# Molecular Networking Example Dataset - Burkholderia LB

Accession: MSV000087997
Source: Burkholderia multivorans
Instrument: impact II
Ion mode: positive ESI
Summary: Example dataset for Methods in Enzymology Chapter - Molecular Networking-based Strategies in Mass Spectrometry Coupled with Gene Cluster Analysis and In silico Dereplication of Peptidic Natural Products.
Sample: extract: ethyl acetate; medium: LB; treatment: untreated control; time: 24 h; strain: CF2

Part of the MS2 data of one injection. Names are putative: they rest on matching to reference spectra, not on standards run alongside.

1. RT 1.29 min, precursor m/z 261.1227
70.0649 20 C4H8N+
91.0540 9 C7H7+
107.0490 62 C7H7O+
113.0707 10 C5H9N2O+
136.0757 53 C8H10NO+
154.0735 17
233.1297 5 C13H17N2O2+
261.1232 100 C14H17N2O3+ precursor
Interpretation: Tentative: cyclo(tyrosyl-prolyl) (C14H16N2O3, [M+H]+), C1(=O)C(Cc2ccc(O)cc2)N=C(O)C2CCCN12, or a close isomer. Belongs to Organic acids and derivatives > Carboxylic acids and derivatives.

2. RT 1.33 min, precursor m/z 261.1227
70.0650 22 C4H8N+
91.0540 8 C7H7+
107.0489 65 C7H7O+
113.0704 9 C5H9N2O+
136.0751 57 C8H10NO+
154.0730 23
233.1284 5 C13H17N2O2+
261.1226 100 C14H17N2O3+ precursor
Interpretation: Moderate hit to cyclo(tyrosyl-prolyl), O=C1C(Cc2ccc(O)cc2)N=C(O)C2CCCN12; C14H16N2O3 as [M+H]+. The formula is firmer than the structure. (Organic acids and derivatives / Carboxylic acids and derivatives)

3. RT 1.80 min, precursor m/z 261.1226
70.0651 17 C4H8N+ pyrrolinium (proline/pyrrolidine immonium)
91.0544 7 C7H7+ benzyl/tropylium
98.0598 10 C5H8NO+
107.0491 56 C7H7O+ hydroxybenzyl
113.0711 10 C5H9N2O+
119.0489 7 C8H7O+
136.0755 46 C8H10NO+ tyrosine immonium
154.0734 17
233.1282 4 C13H17N2O2+
261.1233 100 C14H17N2O3+ precursor
Interpretation: Level 2: cyclo(tyrosyl-prolyl) | C14H16N2O3 | [M+H]+ | c1cc(O)ccc1CC1N=C(O)C2CCCN2C1=O. Compound class: Organic acids and derivatives > Carboxylic acids and derivatives.

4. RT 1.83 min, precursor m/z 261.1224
70.0651 19 C4H8N+ pyrrolinium (proline/pyrrolidine immonium)
91.0541 6 C7H7+ benzyl/tropylium
107.0490 56 C7H7O+ hydroxybenzyl
113.0710 9 C5H9N2O+
119.0492 7 C8H7O+
136.0754 45 C8H10NO+ tyrosine immonium
154.0734 15
233.1285 5 C13H17N2O2+
261.1228 100 C14H17N2O3+ precursor
Interpretation: C14H16N2O3, seen as [M+H]+. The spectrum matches cyclo(tyrosyl-prolyl), C(c1ccc(O)cc1)C1N=C(O)C2CCCN2C1=O (MSI level 2). Compound class: Organic acids and derivatives > Carboxylic acids and derivatives.

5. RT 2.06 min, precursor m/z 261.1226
70.0650 23 C4H8N+ pyrrolinium (proline/pyrrolidine immonium)
107.0487 67 C7H7O+ hydroxybenzyl
113.0702 10 C5H9N2O+
136.0754 62 C8H10NO+ tyrosine immonium
154.0727 21
233.1279 4 C13H17N2O2+
261.1227 100 C14H17N2O3+ precursor
Interpretation: [M+H]+, C14H16N2O3, O=C1C(Cc2ccc(O)cc2)N=C(O)C2CCCN12, cyclo(tyrosyl-prolyl) [level 2]. (Organic acids and derivatives > Carboxylic acids and derivatives)

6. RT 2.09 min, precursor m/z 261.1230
70.0648 16 C4H8N+
107.0487 61 C7H7O+
113.0702 7 C5H9N2O+
136.0752 49 C8H10NO+
147.0435 5 C9H7O2+
154.0733 19
261.1226 100 C14H17N2O3+ precursor
Interpretation: [M+H]+ of C14H16N2O3. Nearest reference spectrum cyclo(tyrosyl-prolyl), O=C1C(Cc2ccc(O)cc2)N=C(O)C2CCCN12; the fit is partial, so an isomer is as likely. Belongs to Organic acids and derivatives > Carboxylic acids and derivatives.

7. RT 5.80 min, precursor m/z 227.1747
72.0451 7 C3H6NO+
86.0962 77 C5H12N+
98.0962 5 C6H12N+
154.1586 23 C10H20N+
199.1791 19 C11H23N2O+
227.1749 100 C12H23N2O2+ precursor
Interpretation: Ion C12H23N2O2+, likely [M+H]+ of C12H22N2O2; structure open. Likely class: Carboxylic acids and derivatives.
Ranked candidates for C12H22N2O2 [M+H]+: 0.39 Cyclo(L-leucyl-leucyl), CC(C)CC1NC(=O)C(CC(C)C)NC1=O; 0.06 Cyclo-(Leu-Ile), CCC(C)C1N=C(O)C(CC(C)C)N=C1O; 0.55 something else

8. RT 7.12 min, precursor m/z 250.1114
134.0463 43 C5H4N5+
182.0492 100 C6H8N5S+
250.1116 73 C11H16N5S+ precursor
Interpretation: Ion C11H16N5S+, likely [M+H]+ of C11H15N5S; structure open. Likely class: Imidazopyrimidines.
Ranked candidates for C11H15N5S [M+H]+: 0.36 N-(3-methylbut-2-enyl)-2-methylsulfanyl-7H-purin-6-amine, CSc1nc(NCC=C(C)C)c2[nH]cnc2n1; 0.05 7-[(E)-3-methylbut-1-enyl]-2-methylsulfanylpurin-6-amine, CSc1nc(N)c2c(ncn2C=CC(C)C)n1; 0.05 2-methylsulfanyl-N-pent-1-enyl-7H-purin-6-amine, CCCC=CNc1nc(SC)nc2nc[nH]c12; 0.05 N-(3-methylbut-1-enyl)-2-methylsulfanyl-7H-purin-6-amine, CSc1nc(NC=CC(C)C)c2[nH]cnc2n1; 0.49 something else

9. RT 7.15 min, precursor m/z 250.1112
134.0457 45 C5H4N5+
165.0224 14 C6H5N4S+
182.0491 100 C6H8N5S+
250.1113 79 C11H16N5S+ precursor
Interpretation: Ion C11H16N5S+, likely [M+H]+ of C11H15N5S; structure open. Likely class: Imidazopyrimidines.
Ranked candidates for C11H15N5S [M+H]+: 0.34 N-(3-methylbut-2-enyl)-2-methylsulfanyl-7H-purin-6-amine, CSc1nc(NCC=C(C)C)c2[nH]cnc2n1; 0.66 something else

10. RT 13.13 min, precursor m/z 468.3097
81.0698 11 C6H9+
85.0646 6 C5H9O+
93.0700 4 C7H9+
106.0649 7 C7H8N+
107.0855 4 C8H11+
109.0647 4 C7H9O+
127.0749 6 C7H11O2+
134.0596 20 C8H8NO+
135.1166 6 C10H15+
150.0546 100 C8H8NO2+
190.0856 6 C11H12NO2+
274.1793 4 C17H24NO2+
432.2890 25 C29H38NO2+
450.2992 27 C29H40NO3+
468.3103 7 C29H42NO4+ precursor
Interpretation: Ion C29H42NO4+, likely [M+H]+ of C29H41NO4; structure open. Likely class: Prenol lipids.
Ranked candidates for C29H41NO4 [M+H]+: 0.48 Xanthomonic acid, CC(=CCCC(C)=CCc1cc(C(=O)O)ccc1N)CCC=C(C)CCC=C(C)CCC(=O)O; 0.52 something else

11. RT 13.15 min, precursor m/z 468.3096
81.0698 13 C6H9+
85.0647 6 C5H9O+
93.0697 5 C7H9+
95.0855 4 C7H11+
106.0650 8 C7H8N+
107.0854 5 C8H11+
109.0647 4 C7H9O+
121.1011 4 C9H13+
127.0752 6 C7H11O2+
134.0598 21 C8H8NO+
135.1165 7 C10H15+
150.0548 100 C8H8NO2+
151.0580 8
190.0861 7 C11H12NO2+
274.1797 7 C17H24NO2+
432.2894 38 C29H38NO2+
450.2997 45 C29H40NO3+
468.3102 11 C29H42NO4+ precursor
Interpretation: Ion C29H42NO4+, likely [M+H]+ of C29H41NO4; structure open. Likely class: Prenol lipids.
Ranked candidates for C29H41NO4 [M+H]+: 0.48 Xanthomonic acid, CC(=CCCC(C)=CCc1cc(C(=O)O)ccc1N)CCC=C(C)CCC=C(C)CCC(=O)O; 0.52 something else

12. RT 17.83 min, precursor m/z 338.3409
69.0701 7 C5H9+
81.0697 7 C6H9+
83.0858 16 C6H11+
95.0857 10 C7H11+
97.1012 14 C7H13+
114.0910 5 C6H12NO+
135.1174 6 C10H15+
149.1315 3 C11H17+
184.1696 2
240.2318 3
321.3153 18 C22H41O+
338.3416 100 C22H44NO+ precursor
Interpretation: [M+H]+ of C22H43NO. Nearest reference: FA 22:1 amide; the fit is partial. Compound class: fatty acid amide.
